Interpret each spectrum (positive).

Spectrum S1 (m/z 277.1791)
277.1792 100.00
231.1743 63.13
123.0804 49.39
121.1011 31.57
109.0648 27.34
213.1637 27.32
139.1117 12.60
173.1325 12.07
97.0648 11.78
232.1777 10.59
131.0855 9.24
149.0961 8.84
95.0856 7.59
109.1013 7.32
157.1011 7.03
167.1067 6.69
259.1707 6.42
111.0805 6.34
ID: Composition C17H25O3+; not identified further. Retention 3.2 min.

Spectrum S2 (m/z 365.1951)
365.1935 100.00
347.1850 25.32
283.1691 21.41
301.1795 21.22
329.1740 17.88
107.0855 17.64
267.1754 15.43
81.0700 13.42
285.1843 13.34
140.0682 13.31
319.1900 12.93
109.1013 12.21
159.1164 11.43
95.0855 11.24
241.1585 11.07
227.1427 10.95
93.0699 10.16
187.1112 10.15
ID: Fragments: 347.1850 C20H27O5+, 329.1740 C20H25O4+, 301.1795 C19H25O3+, 283.1691 C19H23O2+, 267.1754 C19H23O+, 107.0855 C8H11+. Likely formula C20H28O6 ([M+H]+, ion C20H29O6+). Retention 3.3 min.

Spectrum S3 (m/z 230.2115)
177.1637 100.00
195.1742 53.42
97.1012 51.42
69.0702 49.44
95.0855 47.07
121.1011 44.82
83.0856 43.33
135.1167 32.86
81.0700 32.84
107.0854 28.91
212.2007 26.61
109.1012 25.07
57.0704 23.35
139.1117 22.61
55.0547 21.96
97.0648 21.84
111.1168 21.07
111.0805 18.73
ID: Fragments: 195.1742 C13H23O+, 177.1637 C13H21+. Composition C13H28NO2+; not identified further. Retention 3.8 min.

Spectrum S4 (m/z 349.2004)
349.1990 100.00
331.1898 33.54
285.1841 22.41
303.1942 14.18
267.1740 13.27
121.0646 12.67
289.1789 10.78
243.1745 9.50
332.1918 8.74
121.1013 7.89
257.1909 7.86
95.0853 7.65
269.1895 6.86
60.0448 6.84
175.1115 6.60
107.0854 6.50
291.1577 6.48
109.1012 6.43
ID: Fragments: 331.1898 C20H27O4+, 303.1942 C19H27O3+, 289.1789 C18H25O3+, 285.1841 C19H25O2+, 267.1740 C19H23O+, 121.0646 C8H9O+. Composition C20H29O5+; not identified further. Retention 3.5 min.

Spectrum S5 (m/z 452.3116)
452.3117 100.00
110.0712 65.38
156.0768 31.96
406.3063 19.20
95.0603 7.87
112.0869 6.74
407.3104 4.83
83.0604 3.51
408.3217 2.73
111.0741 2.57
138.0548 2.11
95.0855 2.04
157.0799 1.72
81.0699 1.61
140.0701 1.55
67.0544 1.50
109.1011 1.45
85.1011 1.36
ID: Main product ions: 406.3063 C23H40N3O3+, 156.0768 C6H10N3O2+, 112.0869 C5H10N3+, 110.0712 C5H8N3+, 95.0603 C5H7N2+, 83.0604 C4H7N2+. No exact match. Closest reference: FA 18:2 amide of histidine ([M+H]+ 418.3064), shifted by +34.0055 (+H2O2). (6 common, 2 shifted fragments) So [M+H]+ of C24H41N3O5. Reads as two hydroxyls across a double bond. The scaffold is a hypothesis. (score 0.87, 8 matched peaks). Retention 3.4 min.

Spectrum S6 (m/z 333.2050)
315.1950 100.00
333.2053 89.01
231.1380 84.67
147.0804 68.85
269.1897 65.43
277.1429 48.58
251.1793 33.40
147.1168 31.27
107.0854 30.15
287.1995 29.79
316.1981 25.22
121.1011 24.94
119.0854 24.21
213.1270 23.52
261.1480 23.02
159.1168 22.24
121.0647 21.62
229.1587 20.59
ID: Fragment formulas: 315.1950 C20H27O3+, 231.1380 C15H19O2+, 147.0804 C10H11O+. Composition C20H29O4+; not identified further. Retention 3.1 min.

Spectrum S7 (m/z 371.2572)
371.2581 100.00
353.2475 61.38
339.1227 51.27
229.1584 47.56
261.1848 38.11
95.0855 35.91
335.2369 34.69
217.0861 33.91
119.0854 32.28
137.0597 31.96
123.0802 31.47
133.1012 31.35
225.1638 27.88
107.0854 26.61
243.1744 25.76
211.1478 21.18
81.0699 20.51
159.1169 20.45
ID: Fragment formulas: 353.2475 C24H33O2+, 335.2369 C24H31O+, 261.1848 C17H25O2+, 229.1584 C16H21O+, 217.0861 C13H13O3+, 95.0855 C7H11+. Composition C24H35O3+; not identified further. Retention 3.5 min.

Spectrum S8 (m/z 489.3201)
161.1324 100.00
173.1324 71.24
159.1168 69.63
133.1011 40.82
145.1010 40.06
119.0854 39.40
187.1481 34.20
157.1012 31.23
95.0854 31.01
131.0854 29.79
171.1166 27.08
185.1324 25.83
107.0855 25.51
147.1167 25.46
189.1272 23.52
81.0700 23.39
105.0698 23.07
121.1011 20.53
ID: Fragment formulas: 173.1324 C13H17+, 161.1324 C12H17+, 159.1168 C12H15+, 145.1010 C11H13+, 133.1011 C10H13+, 119.0854 C9H11+. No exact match. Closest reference: Arjungenin, CC1(C)CCC2(C(=O)O)CCC3(C)C(=CCC4C5(C)CC(O)C(O)C(C)(CO)C5CCC43C)C2C1O ([M+H-H2O]+ 487.3418), shifted by +1.9793 (+O -CH2). 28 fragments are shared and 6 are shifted. That gives C29H45O6+. The scaffold is a hypothesis. Retention 3.5 min.

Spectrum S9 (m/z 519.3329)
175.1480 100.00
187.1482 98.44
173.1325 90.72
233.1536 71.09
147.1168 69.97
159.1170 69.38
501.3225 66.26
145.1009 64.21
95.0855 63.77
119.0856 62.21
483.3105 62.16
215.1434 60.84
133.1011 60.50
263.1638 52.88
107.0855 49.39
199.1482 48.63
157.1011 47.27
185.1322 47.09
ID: Fragments: 187.1482 C14H19+, 175.1480 C13H19+, 173.1325 C13H17+. Best ion formula, uncertain: C30H47O7+. Retention 3.8 min.

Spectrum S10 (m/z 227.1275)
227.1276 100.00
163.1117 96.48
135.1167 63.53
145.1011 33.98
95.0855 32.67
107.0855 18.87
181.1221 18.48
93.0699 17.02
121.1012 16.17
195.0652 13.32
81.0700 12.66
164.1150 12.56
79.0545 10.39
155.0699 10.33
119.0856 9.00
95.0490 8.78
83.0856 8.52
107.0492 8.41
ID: Peaks explained: 163.1117 C11H15O+, 145.1011 C11H13+, 135.1167 C10H15+. Likely formula C12H18O4 ([M+H]+, ion C12H19O4+). Retention 3.3 min.

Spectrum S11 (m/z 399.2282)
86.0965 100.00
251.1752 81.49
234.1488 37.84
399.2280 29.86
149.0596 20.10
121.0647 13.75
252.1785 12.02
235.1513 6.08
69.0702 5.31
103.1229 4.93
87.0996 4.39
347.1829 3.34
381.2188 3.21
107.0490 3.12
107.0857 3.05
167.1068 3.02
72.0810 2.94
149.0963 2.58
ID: Fragment formulas: 251.1752 C14H23N2O2+, 234.1488 C14H20NO2+, 149.0596 C9H9O2+, 121.0647 C8H9O+, 86.0965 C5H12N+, 69.0702 C5H9+. Likely formula C23H30N2O4 ([M+H]+, ion C23H31N2O4+). Class: Phenols. Retention 3.1 min.

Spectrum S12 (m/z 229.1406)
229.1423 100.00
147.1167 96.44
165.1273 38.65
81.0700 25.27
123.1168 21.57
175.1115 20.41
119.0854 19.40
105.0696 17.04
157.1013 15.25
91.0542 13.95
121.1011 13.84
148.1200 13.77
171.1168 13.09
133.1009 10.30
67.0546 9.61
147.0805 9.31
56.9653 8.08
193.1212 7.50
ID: Assigned ions: 175.1115 C12H15O+, 165.1273 C11H17O+, 147.1167 C11H15+, 123.1168 C9H15+, 119.0854 C9H11+, 81.0700 C6H9+. Composition C12H21O4+; not identified further. Retention 3.5 min.

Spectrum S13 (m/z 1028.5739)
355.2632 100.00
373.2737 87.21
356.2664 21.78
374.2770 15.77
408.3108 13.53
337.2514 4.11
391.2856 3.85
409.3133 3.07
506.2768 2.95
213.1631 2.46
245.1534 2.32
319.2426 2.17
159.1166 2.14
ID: Not annotated. Retention 3.7 min.

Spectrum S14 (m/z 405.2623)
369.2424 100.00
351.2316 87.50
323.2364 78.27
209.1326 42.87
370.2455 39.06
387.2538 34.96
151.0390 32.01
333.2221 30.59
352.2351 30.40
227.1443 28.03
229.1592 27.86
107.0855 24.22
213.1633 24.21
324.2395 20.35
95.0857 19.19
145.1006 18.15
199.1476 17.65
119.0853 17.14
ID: Fragment formulas: 369.2424 C24H33O3+, 351.2316 C24H31O2+, 323.2364 C23H31O+. Likely formula C24H36O5 ([M+H]+, ion C24H37O5+). Class: Steroids and steroid derivatives. Retention 3.7 min.
Structure candidates for C24H36O5 [M+H]+, most likely first: 7beta-hydroxy-3,12-dioxo-5beta-cholan-24-oate, CC(CCC(=O)O)C1CCC2C3C(O)CC4CC(=O)CCC4(C)C3CC(=O)C12C, p=0.10 | not listed, p=0.90

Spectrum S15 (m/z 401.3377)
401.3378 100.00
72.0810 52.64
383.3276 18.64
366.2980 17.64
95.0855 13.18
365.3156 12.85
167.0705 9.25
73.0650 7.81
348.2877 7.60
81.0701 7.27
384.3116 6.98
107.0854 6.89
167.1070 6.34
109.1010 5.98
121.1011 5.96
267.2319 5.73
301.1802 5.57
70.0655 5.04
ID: Fragment formulas: 383.3276 C22H43N2O3+, 366.2980 C22H40NO3+, 365.3156 C22H41N2O2+, 167.0705 C9H11O3+, 95.0855 C7H11+, 72.0810 C4H10N+. Likely formula C22H44N2O4 ([M+H]+, ion C22H45N2O4+). Retention 3.6 min.

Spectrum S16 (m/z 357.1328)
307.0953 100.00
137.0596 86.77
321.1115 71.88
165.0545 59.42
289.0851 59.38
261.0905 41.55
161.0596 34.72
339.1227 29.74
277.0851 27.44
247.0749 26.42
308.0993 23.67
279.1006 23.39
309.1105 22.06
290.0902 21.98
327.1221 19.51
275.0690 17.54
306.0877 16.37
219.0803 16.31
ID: Peaks explained: 321.1115 C20H17O4+, 307.0953 C19H15O4+, 165.0545 C9H9O3+, 137.0596 C8H9O2+. Composition C20H21O6+; not identified further. Retention 3.4 min.

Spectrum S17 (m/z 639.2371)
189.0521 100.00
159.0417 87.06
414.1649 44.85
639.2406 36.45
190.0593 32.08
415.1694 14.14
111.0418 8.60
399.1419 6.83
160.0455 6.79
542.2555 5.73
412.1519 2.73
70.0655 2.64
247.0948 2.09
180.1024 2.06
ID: No confident match or formula. Retention 3.2 min.

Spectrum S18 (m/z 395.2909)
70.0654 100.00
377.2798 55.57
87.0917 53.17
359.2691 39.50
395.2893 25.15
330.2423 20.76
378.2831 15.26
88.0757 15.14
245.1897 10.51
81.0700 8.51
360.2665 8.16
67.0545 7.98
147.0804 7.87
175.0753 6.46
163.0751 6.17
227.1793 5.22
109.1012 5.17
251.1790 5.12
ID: Fragment formulas: 377.2798 C22H37N2O3+, 87.0917 C4H11N2+, 70.0654 C4H8N+. Likely formula C22H38N2O4 ([M+H]+, ion C22H39N2O4+). Retention 3.8 min.

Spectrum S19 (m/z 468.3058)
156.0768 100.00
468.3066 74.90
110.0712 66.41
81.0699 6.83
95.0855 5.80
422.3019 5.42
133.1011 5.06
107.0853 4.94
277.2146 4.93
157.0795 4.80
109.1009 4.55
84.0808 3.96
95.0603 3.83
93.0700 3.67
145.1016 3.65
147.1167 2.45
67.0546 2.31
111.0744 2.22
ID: Main product ions: 422.3019 C23H40N3O4+, 156.0768 C6H10N3O2+, 133.1011 C10H13+, 110.0712 C5H8N3+, 95.0855 C7H11+, 81.0699 C6H9+. Likely formula C24H41N3O6 ([M+H]+, ion C24H42N3O6+). Retention 3.2 min.

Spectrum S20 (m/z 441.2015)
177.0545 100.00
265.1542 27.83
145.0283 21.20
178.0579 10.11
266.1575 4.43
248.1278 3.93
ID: Fragment formulas: 265.1542 C14H21N2O3+, 177.0545 C10H9O3+, 145.0283 C9H5O2+. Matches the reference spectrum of Diferuloyl putrescine. Formula C24H28N2O6, ion [M+H]+, structure COc1cc(C=CC(=O)NCCCCNC(=O)C=Cc2ccc(O)c(OC)c2)ccc1O. Retention 3.2 min.

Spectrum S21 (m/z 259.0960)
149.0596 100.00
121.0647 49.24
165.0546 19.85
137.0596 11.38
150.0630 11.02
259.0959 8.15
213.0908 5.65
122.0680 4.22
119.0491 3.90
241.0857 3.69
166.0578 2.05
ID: Main product ions: 213.0908 C14H13O2+, 165.0546 C9H9O3+, 149.0596 C9H9O2+, 137.0596 C8H9O2+, 121.0647 C8H9O+. O-Desmethylangolensin, CC(C(=O)c1ccc(O)cc1O)c1ccc(O)cc1; C15H14O4, [M+H]+. No standard was run. Class: Stilbenes. Retention 3.8 min.
Structure candidates for C15H14O4 [M+H]+, most likely first: O-Desmethylangolensin, CC(C(=O)c1ccc(O)cc1O)c1ccc(O)cc1, p=0.97 | not listed, p=0.03

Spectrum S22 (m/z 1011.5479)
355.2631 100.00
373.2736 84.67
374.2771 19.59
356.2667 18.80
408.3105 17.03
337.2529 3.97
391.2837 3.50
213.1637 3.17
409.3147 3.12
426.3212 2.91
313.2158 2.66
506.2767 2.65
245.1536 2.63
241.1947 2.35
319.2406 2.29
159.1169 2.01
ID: No annotation. Retention 3.7 min.

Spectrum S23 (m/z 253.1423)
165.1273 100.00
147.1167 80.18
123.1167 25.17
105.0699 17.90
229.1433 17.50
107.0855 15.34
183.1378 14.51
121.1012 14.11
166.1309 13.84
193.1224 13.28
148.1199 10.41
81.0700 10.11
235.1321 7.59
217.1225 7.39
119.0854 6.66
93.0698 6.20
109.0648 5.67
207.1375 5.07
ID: Fragments: 165.1273 C11H17O+, 147.1167 C11H15+, 123.1167 C9H15+. Composition C14H21O4+; not identified further. Retention 3.1 min.

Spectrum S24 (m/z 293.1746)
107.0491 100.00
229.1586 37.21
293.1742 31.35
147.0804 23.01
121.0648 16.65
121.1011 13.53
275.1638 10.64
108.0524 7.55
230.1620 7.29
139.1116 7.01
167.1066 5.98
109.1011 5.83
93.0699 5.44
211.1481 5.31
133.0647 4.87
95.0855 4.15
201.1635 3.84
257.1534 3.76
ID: Main product ions: 275.1638 C17H23O3+, 229.1586 C16H21O+, 147.0804 C10H11O+, 121.1011 C9H13+, 121.0648 C8H9O+, 107.0491 C7H7O+. Likely formula C17H24O4 ([M+H]+, ion C17H25O4+). Retention 3.2 min.
Structure candidates for C17H24O4 [M+H]+, most likely first: CC1(C(=O)O)CCCC2(C)C1CCC1=CC(=O)CCC12O, p=0.33 | Aquilarabietic acid K, CC1(C(=O)O)CCCC2(C)C3CCC(=O)CC3C(=O)CC12, p=0.03 | not listed, p=0.64

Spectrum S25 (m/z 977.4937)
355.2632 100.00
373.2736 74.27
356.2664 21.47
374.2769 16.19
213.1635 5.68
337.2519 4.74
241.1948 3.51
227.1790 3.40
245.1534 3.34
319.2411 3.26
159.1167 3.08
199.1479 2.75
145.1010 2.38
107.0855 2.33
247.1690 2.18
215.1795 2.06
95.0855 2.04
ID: Fragments: 373.2736 C24H37O3+, 355.2632 C24H35O2+, 337.2519 C24H33O+, 213.1635 C16H21+. Composition C48H81O16S2+; not identified further. Retention 3.7 min.
Structure candidates for C24H40O8S [2M+H]+, most likely first: Cholic acid 3-sulfate, CC(CCC(=O)O)C1CCC2C3C(O)CC4CC(OS(=O)(=O)O)CCC4(C)C3CC(O)C12C, p=0.13 | not listed, p=0.87

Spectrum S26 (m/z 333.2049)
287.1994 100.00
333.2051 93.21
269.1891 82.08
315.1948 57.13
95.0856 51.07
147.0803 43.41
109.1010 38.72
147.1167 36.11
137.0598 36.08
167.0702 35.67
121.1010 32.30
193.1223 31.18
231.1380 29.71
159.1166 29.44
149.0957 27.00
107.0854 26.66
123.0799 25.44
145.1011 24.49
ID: Fragments: 287.1994 C19H27O2+, 269.1891 C19H25O+. Composition C20H29O4+; not identified further. Retention 3.5 min.

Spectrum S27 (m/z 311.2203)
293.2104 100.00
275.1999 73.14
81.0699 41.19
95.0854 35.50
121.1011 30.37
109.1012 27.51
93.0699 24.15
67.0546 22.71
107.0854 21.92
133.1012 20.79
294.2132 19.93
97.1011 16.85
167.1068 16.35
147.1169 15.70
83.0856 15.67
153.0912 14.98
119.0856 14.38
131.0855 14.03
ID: Assigned ions: 293.2104 C18H29O3+, 275.1999 C18H27O2+, 81.0699 C6H9+. Composition C18H31O4+; not identified further. Retention 3.6 min.

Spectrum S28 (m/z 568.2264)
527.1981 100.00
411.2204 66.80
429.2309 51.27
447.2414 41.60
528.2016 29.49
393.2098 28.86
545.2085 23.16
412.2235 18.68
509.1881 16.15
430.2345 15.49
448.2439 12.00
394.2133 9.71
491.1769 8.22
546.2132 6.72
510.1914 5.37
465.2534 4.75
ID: No confident match or formula. Retention 3.7 min.

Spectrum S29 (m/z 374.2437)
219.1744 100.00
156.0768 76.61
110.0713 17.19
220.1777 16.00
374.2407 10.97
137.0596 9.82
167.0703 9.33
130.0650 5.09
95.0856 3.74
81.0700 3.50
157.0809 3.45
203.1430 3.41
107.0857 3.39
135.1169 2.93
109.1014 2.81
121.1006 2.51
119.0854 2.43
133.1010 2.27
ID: Assigned ions: 219.1744 C15H23O+, 156.0768 C6H10N3O2+, 137.0596 C8H9O2+, 110.0713 C5H8N3+. Likely formula C21H31N3O3 ([M+H]+, ion C21H32N3O3+). Retention 3.1 min.
Structure candidates for C21H31N3O3 [M+H]+, most likely first: CC(C)(C)c1cc(CNC(Cc2cnc[nH]2)C(=O)O)cc(C(C)(C)C)c1O (in silico), p=0.20 | not listed, p=0.80

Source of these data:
Source: Mus musculus
MS platform: Q Exactive
Preparation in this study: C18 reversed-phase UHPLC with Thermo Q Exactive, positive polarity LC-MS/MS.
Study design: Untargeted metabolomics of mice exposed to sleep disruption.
Method: C18 reversed-phase UHPLC, positive mode, Q Exactive
Treatment: sleep disruption (group not specified)
Strain: C57BL/6N
Data set: ONR MouseStudy
